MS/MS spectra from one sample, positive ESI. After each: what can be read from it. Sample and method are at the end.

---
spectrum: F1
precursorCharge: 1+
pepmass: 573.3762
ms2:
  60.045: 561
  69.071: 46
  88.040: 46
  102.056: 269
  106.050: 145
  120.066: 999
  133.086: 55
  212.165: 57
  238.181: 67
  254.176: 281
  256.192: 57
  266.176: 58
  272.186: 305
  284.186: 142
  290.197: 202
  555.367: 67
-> C29H53N2O9+; most likely C29H52N2O9 as [M+H]+. No structure assigned. (p = 0.97). Eluted at 15.6 min.
Annotated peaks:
  60.045 = C2H6NO+
  69.071 = C5H9+
  88.040 = C3H6NO2+
  102.056 = C4H8NO2+
  106.050 = C3H8NO3+
  120.066 = C4H10NO3+
  133.086 = C6H13O3+
  212.165 = C12H22NO2+
  238.181 = C14H24NO2+
  254.176 = C14H24NO3+
  256.192 = C14H26NO3+
  266.176 = C15H24NO3+
  272.186 = C14H26NO4+
  284.186 = C15H26NO4+
  290.197 = C14H28NO5+
  555.367 = C29H51N2O8+ (loss of H2O)

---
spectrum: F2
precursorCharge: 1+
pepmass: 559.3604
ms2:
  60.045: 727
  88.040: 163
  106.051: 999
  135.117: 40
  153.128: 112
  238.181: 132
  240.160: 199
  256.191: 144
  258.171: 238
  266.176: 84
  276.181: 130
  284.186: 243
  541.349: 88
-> C28H51N2O9+; most likely C28H50N2O9 as [M+H]+. No structure assigned. (p = 0.98). Eluted at 15.6 min.
Ranked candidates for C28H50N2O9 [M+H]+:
  CCCCCCCCCC(=O)CC(=O)NC(CO)C(=O)OC(CCCCCCC)CC(=O)NC(CO)C(=O)O (in silico) (0.07)
  CCCCCCC=CCC(CC(=O)NC(CO)C(=O)O)OC(=O)C(CO)NC(=O)CC(O)CCCCCCC (in silico) (0.04)
  none of these (0.89)
Annotated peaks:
  60.045 = C2H6NO+
  88.040 = C3H6NO2+
  106.051 = C3H8NO3+
  135.117 = C10H15+
  153.128 = C10H17O+
  238.181 = C14H24NO2+
  240.160 = C13H22NO3+
  256.191 = C14H26NO3+
  258.171 = C13H24NO4+
  266.176 = C15H24NO3+
  276.181 = C13H26NO5+
  284.186 = C15H26NO4+
  541.349 = C28H49N2O8+ (loss of H2O)

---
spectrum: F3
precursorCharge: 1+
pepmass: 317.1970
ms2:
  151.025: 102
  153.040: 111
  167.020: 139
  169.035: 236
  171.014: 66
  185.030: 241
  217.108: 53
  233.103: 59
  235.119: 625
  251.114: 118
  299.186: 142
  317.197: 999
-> Unknown. Eluted at 15.7 min.

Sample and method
Organism or sample type: Erwinia endophytica
Mass spectrometer: Q Exactive
Preparation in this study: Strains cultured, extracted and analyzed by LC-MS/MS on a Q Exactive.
Strain: BSTT30
Data set: Tiny Earth JGI strains Batch 1
MassIVE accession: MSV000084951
